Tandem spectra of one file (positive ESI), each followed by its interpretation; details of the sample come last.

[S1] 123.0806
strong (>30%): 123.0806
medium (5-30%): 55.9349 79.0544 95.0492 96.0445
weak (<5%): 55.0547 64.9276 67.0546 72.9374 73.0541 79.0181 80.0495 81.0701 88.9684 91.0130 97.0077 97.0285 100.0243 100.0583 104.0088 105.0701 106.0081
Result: Ion C8H11O+, likely [M+H]+ of C8H10O; structure open. Confidence 0.93. RT = 0.0 min.
Assigned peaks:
  55.0547 C4H7+ loss of C4H4O
  67.0546 C5H7+ loss of C3H4O
  79.0181 C5H3O+ loss of C3H8
  79.0544 C6H7+ loss of C2H4O
  81.0701 C6H9+ loss of C2H2O
  95.0492 C6H7O+ loss of C2H4
  105.0701 C8H9+ loss of H2O
  123.0806 precursor
Possible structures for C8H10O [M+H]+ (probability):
  4-Ethylphenol, CCc1ccc(O)cc1: 0.12
  2-Ethylphenol, CCc1ccccc1O: 0.07
  3-Ethylphenol, CCc1cccc(O)c1: 0.06
  2-Phenylethanol, OCCc1ccccc1: 0.03
  1-Phenylethanol, CC(O)c1ccccc1: 0.03
  none of these: 0.69

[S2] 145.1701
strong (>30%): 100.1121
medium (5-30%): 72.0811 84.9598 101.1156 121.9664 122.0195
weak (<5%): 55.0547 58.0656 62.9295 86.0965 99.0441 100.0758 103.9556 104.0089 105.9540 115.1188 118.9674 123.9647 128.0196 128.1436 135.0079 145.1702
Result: Ion C8H21N2+, likely [M+H]+ of C8H20N2; structure open. Class: Organonitrogen compounds. Confidence 0.92. RT = 0.1 min.
Assigned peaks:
  72.0811 C4H10N+ loss of C4H11N
  100.1121 C6H14N+ loss of C2H7N
  145.1702 precursor
Possible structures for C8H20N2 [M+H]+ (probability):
  N,N'-diethylbutane-1,4-diamine, CCNCCCCNCC: 0.17
  none of these: 0.83

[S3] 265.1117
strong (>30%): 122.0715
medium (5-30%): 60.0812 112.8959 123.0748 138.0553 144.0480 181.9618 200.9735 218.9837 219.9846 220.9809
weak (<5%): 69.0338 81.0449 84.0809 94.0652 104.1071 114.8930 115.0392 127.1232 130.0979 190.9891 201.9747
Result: The ion is C12H17N4OS+. Class: Diazines. Confidence 1.00. RT = 0.2 min.
Assigned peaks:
  60.0812 C3H10N+
  69.0338 C4H5O+
  94.0652 C6H8N+
  122.0715 C6H8N3+
  130.0979 C5H12N3O+
  144.0480 C6H10NOS+

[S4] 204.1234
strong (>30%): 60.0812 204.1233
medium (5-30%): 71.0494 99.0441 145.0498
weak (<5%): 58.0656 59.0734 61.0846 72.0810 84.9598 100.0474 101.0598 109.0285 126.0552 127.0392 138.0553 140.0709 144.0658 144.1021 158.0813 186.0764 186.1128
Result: The ion is C9H18NO4+. Confidence 1.00. RT = 0.3 min.
Assigned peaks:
  58.0656 C3H8N+
  60.0812 C3H10N+
  71.0494 C4H7O+
  99.0441 C5H7O2+
  127.0392 C6H7O3+ loss of C3H11NO
  138.0553 C7H8NO2+ loss of C2H10O2
  140.0709 C7H10NO2+ loss of C2H8O2
  145.0498 C6H9O4+ loss of C3H9N
  186.1128 C9H16NO3+ loss of H2O
  204.1233 precursor

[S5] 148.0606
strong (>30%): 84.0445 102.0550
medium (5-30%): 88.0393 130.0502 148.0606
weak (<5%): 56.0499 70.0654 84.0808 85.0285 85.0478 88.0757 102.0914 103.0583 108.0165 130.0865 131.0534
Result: Putatively glutamic acid (C5H9NO4, [M+H]+): C(N)(CCC(=O)O)C(=O)O. RT = 0.3 min.
Assigned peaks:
  56.0499 C3H6N+ loss of C2H4O4
  84.0445 C4H6NO+ loss of CH2O2 + H2O
  85.0285 C4H5O2+ loss of CH5NO2
  102.0550 C4H8NO2+ loss of CH2O2
  130.0502 C5H8NO3+ loss of H2O
  148.0606 precursor

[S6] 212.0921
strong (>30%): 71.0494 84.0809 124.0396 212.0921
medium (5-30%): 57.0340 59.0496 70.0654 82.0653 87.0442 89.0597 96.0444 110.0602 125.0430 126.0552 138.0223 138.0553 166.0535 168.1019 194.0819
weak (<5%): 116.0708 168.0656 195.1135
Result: The ion is C10H14NO4+. Confidence 0.97. RT = 0.3 min.
Assigned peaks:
  57.0340 C3H5O+
  59.0496 C3H7O+
  70.0654 C4H8N+
  71.0494 C4H7O+
  82.0653 C5H8N+
  84.0809 C5H10N+
  87.0442 C4H7O2+
  89.0597 C4H9O2+
  96.0444 C5H6NO+
  110.0602 C6H8NO+
  116.0708 C5H10NO2+ loss of C5H4O2
  124.0396 C6H6NO2+ loss of C4H8O2
  126.0552 C6H8NO2+ loss of C4H6O2
  138.0553 C7H8NO2+ loss of C3H6O2
  168.0656 C8H10NO3+ loss of C2H4O
  168.1019 C9H14NO2+ loss of CO2
  194.0819 C10H12NO3+ loss of H2O
  212.0921 precursor

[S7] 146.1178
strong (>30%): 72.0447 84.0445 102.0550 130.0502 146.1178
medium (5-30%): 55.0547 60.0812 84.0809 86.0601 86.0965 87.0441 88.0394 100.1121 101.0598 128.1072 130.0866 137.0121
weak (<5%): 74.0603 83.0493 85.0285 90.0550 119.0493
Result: The ion is C7H16NO2+. Confidence 1.00. RT = 0.3 min.
Assigned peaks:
  55.0547 C4H7+ loss of C3H9NO2
  60.0812 C3H10N+ loss of C4H6O2
  72.0447 C3H6NO+ loss of C4H10O
  74.0603 C3H8NO+ loss of C4H8O
  84.0445 C4H6NO+ loss of C3H10O
  84.0809 C5H10N+ loss of C2H6O2
  86.0601 C4H8NO+ loss of C3H8O
  86.0965 C5H12N+ loss of C2H4O2
  87.0441 C4H7O2+ loss of C3H9N
  88.0394 C3H6NO2+ loss of C4H10
  90.0550 C3H8NO2+ loss of C4H8
  100.1121 C6H14N+ loss of CH2O2
  101.0598 C5H9O2+ loss of C2H7N
  102.0550 C4H8NO2+ loss of C3H8
  128.1072 C7H14NO+ loss of H2O
  130.0866 C6H12NO2+ loss of CH4
  146.1178 precursor

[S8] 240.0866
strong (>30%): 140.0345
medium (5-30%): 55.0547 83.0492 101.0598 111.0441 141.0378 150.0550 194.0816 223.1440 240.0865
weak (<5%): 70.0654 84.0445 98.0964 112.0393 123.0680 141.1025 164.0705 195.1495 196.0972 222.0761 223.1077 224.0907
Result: Ion C11H14NO5+, likely [M+H]+ of C11H13NO5; structure open. Confidence 0.96. RT = 0.4 min.
Assigned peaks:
  55.0547 C4H7+
  83.0492 C5H7O+
  84.0445 C4H6NO+
  101.0598 C5H9O2+
  111.0441 C6H7O2+
  112.0393 C5H6NO2+
  140.0345 C6H6NO3+
  150.0550 C8H8NO2+ loss of C3H6O3
  194.0816 C10H12NO3+ loss of CH2O2
  240.0865 precursor

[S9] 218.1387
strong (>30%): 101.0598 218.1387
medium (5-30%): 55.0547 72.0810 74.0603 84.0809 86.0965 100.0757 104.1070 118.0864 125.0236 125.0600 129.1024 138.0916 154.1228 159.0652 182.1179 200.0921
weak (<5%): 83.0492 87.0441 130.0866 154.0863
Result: The ion is C10H20NO4+. Confidence 1.00. RT = 0.4 min.
Assigned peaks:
  55.0547 C4H7+
  72.0810 C4H10N+
  74.0603 C3H8NO+
  83.0492 C5H7O+
  84.0809 C5H10N+
  86.0965 C5H12N+
  87.0441 C4H7O2+
  100.0757 C5H10NO+
  101.0598 C5H9O2+
  104.1070 C5H14NO+
  118.0864 C5H12NO2+
  125.0600 C7H9O2+ loss of C3H11NO2
  130.0866 C6H12NO2+ loss of C4H8O2
  138.0916 C8H12NO+ loss of C2H8O3
  154.0863 C8H12NO2+ loss of C2H8O2
  154.1228 C9H16NO+ loss of CH2O2 + H2O
  159.0652 C7H11O4+ loss of C3H9N
  182.1179 C10H16NO2+ loss of 2 H2O
  218.1387 precursor

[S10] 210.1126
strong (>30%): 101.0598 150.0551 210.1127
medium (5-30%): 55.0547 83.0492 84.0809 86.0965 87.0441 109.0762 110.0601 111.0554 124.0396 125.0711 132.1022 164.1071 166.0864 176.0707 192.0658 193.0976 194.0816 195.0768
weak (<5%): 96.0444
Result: Ion C11H16NO3+, likely [M+H]+ of C11H15NO3; structure open. Confidence 0.93. RT = 0.4 min.
Assigned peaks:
  55.0547 C4H7+
  83.0492 C5H7O+
  84.0809 C5H10N+
  86.0965 C5H12N+
  87.0441 C4H7O2+
  96.0444 C5H6NO+
  101.0598 C5H9O2+
  110.0601 C6H8NO+
  124.0396 C6H6NO2+ loss of C5H10O
  150.0551 C8H8NO2+ loss of C3H8O
  164.1071 C10H14NO+ loss of CH2O2
  166.0864 C9H12NO2+ loss of C2H4O
  176.0707 C10H10NO2+ loss of CH6O
  194.0816 C10H12NO3+ loss of CH4
  210.1127 precursor

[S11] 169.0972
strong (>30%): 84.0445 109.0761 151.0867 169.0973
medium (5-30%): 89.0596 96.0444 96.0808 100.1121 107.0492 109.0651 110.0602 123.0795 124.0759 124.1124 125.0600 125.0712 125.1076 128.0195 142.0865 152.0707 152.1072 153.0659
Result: Ion C8H13N2O2+, likely [M+H]+ of C8H12N2O2; structure open. Confidence 0.84. RT = 0.4 min.
Assigned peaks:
  84.0445 C4H6NO+ loss of C4H7NO
  96.0444 C5H6NO+ loss of C3H7NO
  96.0808 C6H10N+ loss of C2H3NO2
  107.0492 C7H7O+ loss of CH6N2O
  109.0651 C7H9O+ loss of CH4N2O
  109.0761 C6H9N2+ loss of C2H4O2
  110.0602 C6H8NO+ loss of C2H5NO
  124.0759 C7H10NO+ loss of CH3NO
  125.0600 C7H9O2+ loss of CH4N2
  125.0712 C6H9N2O+ loss of C2H4O
  125.1076 C7H13N2+ loss of CO2
  142.0865 C7H12NO2+ loss of HCN
  151.0867 C8H11N2O+ loss of H2O
  152.0707 C8H10NO2+ loss of NH3
  153.0659 C7H9N2O2+ loss of CH4
  169.0973 precursor

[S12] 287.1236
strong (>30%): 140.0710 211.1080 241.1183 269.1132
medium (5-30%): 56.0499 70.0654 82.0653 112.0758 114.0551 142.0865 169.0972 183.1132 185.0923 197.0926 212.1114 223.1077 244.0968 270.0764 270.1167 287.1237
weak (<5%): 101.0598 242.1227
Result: Ion C12H19N2O6+, likely [M+H]+ of C12H18N2O6; structure open. Confidence 0.81. RT = 0.4 min.
Assigned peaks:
  56.0499 C3H6N+
  70.0654 C4H8N+
  82.0653 C5H8N+
  101.0598 C5H9O2+
  112.0758 C6H10NO+
  114.0551 C5H8NO2+
  140.0710 C7H10NO2+
  142.0865 C7H12NO2+
  169.0972 C8H13N2O2+
  183.1132 C9H15N2O2+
  185.0923 C8H13N2O3+
  197.0926 C9H13N2O3+ loss of C3H6O3
  211.1080 C10H15N2O3+ loss of C2H4O3
  223.1077 C11H15N2O3+ loss of CH2O2 + H2O
  241.1183 C11H17N2O4+ loss of CH2O2
  269.1132 C12H17N2O5+ loss of H2O
  287.1237 precursor

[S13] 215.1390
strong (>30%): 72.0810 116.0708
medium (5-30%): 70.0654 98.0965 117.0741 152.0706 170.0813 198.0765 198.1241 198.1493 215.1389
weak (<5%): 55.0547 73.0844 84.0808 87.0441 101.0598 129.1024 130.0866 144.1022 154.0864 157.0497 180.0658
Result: C10H18N2O3, [M+H]+: Valylproline or an isomer (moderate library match). C1CC(C(=O)O)N(C(=O)C(N)C(C)C)C1. RT = 0.4 min.
Assigned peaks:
  55.0547 C4H7+
  70.0654 C4H8N+
  72.0810 C4H10N+
  84.0808 C5H10N+
  116.0708 C5H10NO2+ loss of C5H9NO
  170.0813 C8H12NO3+ loss of C2H7N
  215.1389 precursor

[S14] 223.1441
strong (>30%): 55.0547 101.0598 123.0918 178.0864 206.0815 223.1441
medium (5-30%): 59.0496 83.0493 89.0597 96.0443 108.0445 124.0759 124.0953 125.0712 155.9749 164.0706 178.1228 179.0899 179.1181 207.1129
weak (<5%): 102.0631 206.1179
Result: The ion is C12H19N2O2+. Confidence 0.99. RT = 0.4 min.
Assigned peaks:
  55.0547 C4H7+
  59.0496 C3H7O+
  83.0493 C5H7O+
  96.0443 C5H6NO+
  101.0598 C5H9O2+
  108.0445 C6H6NO+
  123.0918 C7H11N2+
  124.0759 C7H10NO+ loss of C5H9NO
  125.0712 C6H9N2O+ loss of C6H10O
  164.0706 C9H10NO2+ loss of C3H9N
  178.0864 C10H12NO2+ loss of C2H7N
  178.1228 C11H16NO+ loss of CH3NO
  179.1181 C10H15N2O+ loss of C2H4O
  206.1179 C12H16NO2+ loss of NH3
  207.1129 C11H15N2O2+ loss of CH4
  223.1441 precursor

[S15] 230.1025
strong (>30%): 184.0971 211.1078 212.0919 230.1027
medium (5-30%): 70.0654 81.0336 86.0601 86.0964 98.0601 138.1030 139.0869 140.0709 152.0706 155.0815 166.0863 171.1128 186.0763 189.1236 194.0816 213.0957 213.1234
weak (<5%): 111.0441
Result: The ion is C10H16NO5+. Confidence 0.99. RT = 0.4 min.
Assigned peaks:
  70.0654 C4H8N+
  81.0336 C5H5O+
  86.0601 C4H8NO+
  86.0964 C5H12N+
  98.0601 C5H8NO+
  111.0441 C6H7O2+
  140.0709 C7H10NO2+ loss of C3H6O3
  152.0706 C8H10NO2+ loss of C2H6O3
  166.0863 C9H12NO2+ loss of CH2O2 + H2O
  184.0971 C9H14NO3+ loss of CH2O2
  186.0763 C8H12NO4+ loss of C2H4O
  194.0816 C10H12NO3+ loss of 2 H2O
  212.0919 C10H14NO4+ loss of H2O
  230.1027 precursor

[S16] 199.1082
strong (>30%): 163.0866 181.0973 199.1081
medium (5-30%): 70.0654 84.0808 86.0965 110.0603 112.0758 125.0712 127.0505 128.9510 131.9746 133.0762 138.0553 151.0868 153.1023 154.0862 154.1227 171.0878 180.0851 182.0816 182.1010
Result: Ion C9H15N2O3+, likely [M+H]+ of C9H14N2O3; structure open. Confidence 0.84. RT = 0.4 min.
Assigned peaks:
  70.0654 C4H8N+
  84.0808 C5H10N+
  86.0965 C5H12N+
  110.0603 C6H8NO+ loss of C3H7NO2
  112.0758 C6H10NO+ loss of C3H5NO2
  125.0712 C6H9N2O+ loss of C3H6O2
  127.0505 C5H7N2O2+ loss of C4H8O
  133.0762 C8H9N2+ loss of CH6O3
  138.0553 C7H8NO2+ loss of C2H7NO
  151.0868 C8H11N2O+ loss of CH4O2
  153.1023 C8H13N2O+ loss of CH2O2
  154.0862 C8H12NO2+ loss of CH3NO
  163.0866 C9H11N2O+ loss of 2 H2O
  181.0973 C9H13N2O2+ loss of H2O
  182.0816 C9H12NO3+ loss of NH3
  199.1081 precursor

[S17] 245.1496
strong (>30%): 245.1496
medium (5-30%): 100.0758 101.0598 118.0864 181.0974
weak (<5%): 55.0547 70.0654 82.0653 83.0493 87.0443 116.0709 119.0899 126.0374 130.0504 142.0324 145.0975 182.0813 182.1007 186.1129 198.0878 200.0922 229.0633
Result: The ion is C11H21N2O4+. Confidence 0.98. RT = 0.5 min.
Assigned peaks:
  55.0547 C4H7+
  70.0654 C4H8N+
  82.0653 C5H8N+
  83.0493 C5H7O+
  87.0443 C4H7O2+
  100.0758 C5H10NO+
  101.0598 C5H9O2+
  116.0709 C5H10NO2+
  118.0864 C5H12NO2+
  130.0504 C5H8NO3+
  145.0975 C6H13N2O2+
  181.0974 C9H13N2O2+ loss of C2H8O2
  182.0813 C9H12NO3+ loss of C2H9NO
  186.1129 C9H16NO3+ loss of C2H5NO
  200.0922 C9H14NO4+ loss of C2H7N
  245.1496 precursor

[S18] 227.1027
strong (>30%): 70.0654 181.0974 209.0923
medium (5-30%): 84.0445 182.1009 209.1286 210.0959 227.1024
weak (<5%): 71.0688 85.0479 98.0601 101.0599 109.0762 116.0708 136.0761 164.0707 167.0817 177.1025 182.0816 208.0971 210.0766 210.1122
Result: The ion is C10H15N2O4+. Confidence 1.00. RT = 0.5 min.
Assigned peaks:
  70.0654 C4H8N+
  84.0445 C4H6NO+
  116.0708 C5H10NO2+
  181.0974 C9H13N2O2+ loss of CH2O2
  209.0923 C10H13N2O3+ loss of H2O
  227.1024 precursor

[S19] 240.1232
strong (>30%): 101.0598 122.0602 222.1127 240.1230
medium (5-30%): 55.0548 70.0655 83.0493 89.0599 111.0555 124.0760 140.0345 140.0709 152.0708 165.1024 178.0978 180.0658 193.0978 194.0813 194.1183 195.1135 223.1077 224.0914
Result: The ion is C12H18NO4+. Confidence 0.99. RT = 0.5 min.
Assigned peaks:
  55.0548 C4H7+
  70.0655 C4H8N+
  83.0493 C5H7O+
  89.0599 C4H9O2+
  101.0598 C5H9O2+
  122.0602 C7H8NO+
  124.0760 C7H10NO+
  140.0345 C6H6NO3+
  140.0709 C7H10NO2+
  152.0708 C8H10NO2+ loss of C4H8O2
  180.0658 C9H10NO3+ loss of C3H8O
  194.0813 C10H12NO3+ loss of C2H6O
  194.1183 C11H16NO2+ loss of CH2O2
  222.1127 C12H16NO3+ loss of H2O
  224.0914 C11H14NO4+ loss of CH4
  240.1230 precursor

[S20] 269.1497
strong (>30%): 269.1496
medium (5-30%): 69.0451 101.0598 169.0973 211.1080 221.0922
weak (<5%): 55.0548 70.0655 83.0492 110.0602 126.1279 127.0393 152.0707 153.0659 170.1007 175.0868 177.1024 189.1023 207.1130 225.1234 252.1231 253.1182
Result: Best ion formula, uncertain: C13H21N2O4+. Confidence 0.81. RT = 0.5 min.
Assigned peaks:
  55.0548 C4H7+
  69.0451 C3H5N2+
  70.0655 C4H8N+
  83.0492 C5H7O+
  101.0598 C5H9O2+
  110.0602 C6H8NO+
  126.1279 C8H16N+
  127.0393 C6H7O3+
  152.0707 C8H10NO2+
  153.0659 C7H9N2O2+
  169.0973 C8H13N2O2+
  175.0868 C10H11N2O+ loss of C3H10O3
  177.1024 C10H13N2O+ loss of C3H8O3
  189.1023 C11H13N2O+ loss of C2H8O3
  207.1130 C11H15N2O2+ loss of C2H6O2
  211.1080 C10H15N2O3+ loss of C3H6O
  221.0922 C11H13N2O3+ loss of C2H8O
  225.1234 C11H17N2O3+ loss of C2H4O
  252.1231 C13H18NO4+ loss of NH3
  253.1182 C12H17N2O4+ loss of CH4
  269.1496 precursor

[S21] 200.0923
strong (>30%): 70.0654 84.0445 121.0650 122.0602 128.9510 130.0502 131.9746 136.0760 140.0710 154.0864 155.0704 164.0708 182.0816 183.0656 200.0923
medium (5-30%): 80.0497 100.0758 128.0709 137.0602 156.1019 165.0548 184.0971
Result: The ion is C9H14NO4+. Confidence 0.92. RT = 0.5 min.
Assigned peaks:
  70.0654 C4H8N+
  80.0497 C5H6N+
  84.0445 C4H6NO+
  100.0758 C5H10NO+
  121.0650 C8H9O+ loss of CH5NO3
  122.0602 C7H8NO+ loss of C2H6O3
  128.0709 C6H10NO2+ loss of C3H4O2
  130.0502 C5H8NO3+ loss of C4H6O
  136.0760 C8H10NO+ loss of CH2O2 + H2O
  137.0602 C8H9O2+ loss of CH5NO2
  140.0710 C7H10NO2+ loss of C2H4O2
  154.0864 C8H12NO2+ loss of CH2O2
  155.0704 C8H11O3+ loss of CH3NO
  156.1019 C8H14NO2+ loss of CO2
  164.0708 C9H10NO2+ loss of 2 H2O
  165.0548 C9H9O3+ loss of H2O + NH3
  182.0816 C9H12NO3+ loss of H2O
  183.0656 C9H11O4+ loss of NH3
  200.0923 precursor

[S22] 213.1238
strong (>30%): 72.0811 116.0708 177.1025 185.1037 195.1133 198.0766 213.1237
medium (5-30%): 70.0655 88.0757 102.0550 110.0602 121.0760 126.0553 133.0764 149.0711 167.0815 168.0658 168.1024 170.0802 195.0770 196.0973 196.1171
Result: Ion C10H17N2O3+, likely [M+H]+ of C10H16N2O3; structure open. Confidence 0.98. RT = 0.5 min.
Assigned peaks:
  70.0655 C4H8N+
  72.0811 C4H10N+
  88.0757 C4H10NO+
  102.0550 C4H8NO2+
  110.0602 C6H8NO+
  116.0708 C5H10NO2+ loss of C5H7NO
  121.0760 C7H9N2+ loss of C3H8O3
  126.0553 C6H8NO2+ loss of C4H9NO
  133.0764 C8H9N2+ loss of C2H8O3
  149.0711 C8H9N2O+ loss of C2H8O2
  167.0815 C8H11N2O2+ loss of C2H6O
  168.0658 C8H10NO3+ loss of C2H7N
  168.1024 C9H14NO2+ loss of CH3NO
  177.1025 C10H13N2O+ loss of 2 H2O
  195.1133 C10H15N2O2+ loss of H2O
  196.0973 C10H14NO3+ loss of NH3
  213.1237 precursor
Possible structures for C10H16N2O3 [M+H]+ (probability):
  OCCc1cnc(CCO)c(CCO)n1 (in silico): 0.16
  none of these: 0.84

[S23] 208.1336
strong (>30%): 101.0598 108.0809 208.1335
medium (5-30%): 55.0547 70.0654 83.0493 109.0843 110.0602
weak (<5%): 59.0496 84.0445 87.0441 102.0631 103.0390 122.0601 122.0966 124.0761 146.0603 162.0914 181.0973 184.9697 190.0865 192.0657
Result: The ion is C12H18NO2+. Confidence 1.00. RT = 0.6 min.
Assigned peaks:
  55.0547 C4H7+
  70.0654 C4H8N+
  83.0493 C5H7O+
  87.0441 C4H7O2+
  101.0598 C5H9O2+
  108.0809 C7H10N+
  110.0602 C6H8NO+ loss of C6H10O
  146.0603 C9H8NO+ loss of C3H10O
  208.1335 precursor

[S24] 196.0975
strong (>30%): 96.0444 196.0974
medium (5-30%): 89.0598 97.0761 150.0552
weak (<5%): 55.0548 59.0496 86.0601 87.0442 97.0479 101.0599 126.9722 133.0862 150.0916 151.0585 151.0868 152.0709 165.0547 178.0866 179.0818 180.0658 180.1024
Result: The ion is C10H14NO3+. Confidence 0.99. RT = 0.6 min.
Assigned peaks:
  55.0548 C4H7+
  59.0496 C3H7O+
  87.0442 C4H7O2+
  89.0598 C4H9O2+
  96.0444 C5H6NO+
  101.0599 C5H9O2+ loss of C5H5NO
  150.0552 C8H8NO2+ loss of C2H6O
  152.0709 C8H10NO2+ loss of C2H4O
  165.0547 C9H9O3+ loss of CH5N
  178.0866 C10H12NO2+ loss of H2O
  196.0974 precursor

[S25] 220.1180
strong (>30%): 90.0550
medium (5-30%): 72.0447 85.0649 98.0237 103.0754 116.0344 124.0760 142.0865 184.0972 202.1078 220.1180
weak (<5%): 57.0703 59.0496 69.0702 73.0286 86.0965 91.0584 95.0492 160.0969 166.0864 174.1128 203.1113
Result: Putatively pantothenic acid (C9H17NO5, [M+H]+): CC(C)(CO)C(O)C(=O)NCCC(=O)O. RT = 0.6 min.
Assigned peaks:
  57.0703 C4H9+
  59.0496 C3H7O+
  69.0702 C5H9+
  72.0447 C3H6NO+
  73.0286 C3H5O2+
  85.0649 C5H9O+
  86.0965 C5H12N+
  90.0550 C3H8NO2+
  95.0492 C6H7O+
  98.0237 C4H4NO2+
  103.0754 C5H11O2+ (*C(O)C(C)(C)CO)
  116.0344 C4H6NO3+ (*C(=O)NCCC(=O)O)
  124.0760 C7H10NO+ loss of C2H8O4
  142.0865 C7H12NO2+ loss of C2H6O3
  160.0969 C7H14NO3+ (*CNC(=O)C(O)C(C)(C)CO)
  166.0864 C9H12NO2+ loss of 3 H2O
  174.1128 C8H16NO3+ loss of CH2O2
  184.0972 C9H14NO3+ loss of 2 H2O
  202.1078 C9H16NO4+ loss of H2O
  220.1180 precursor
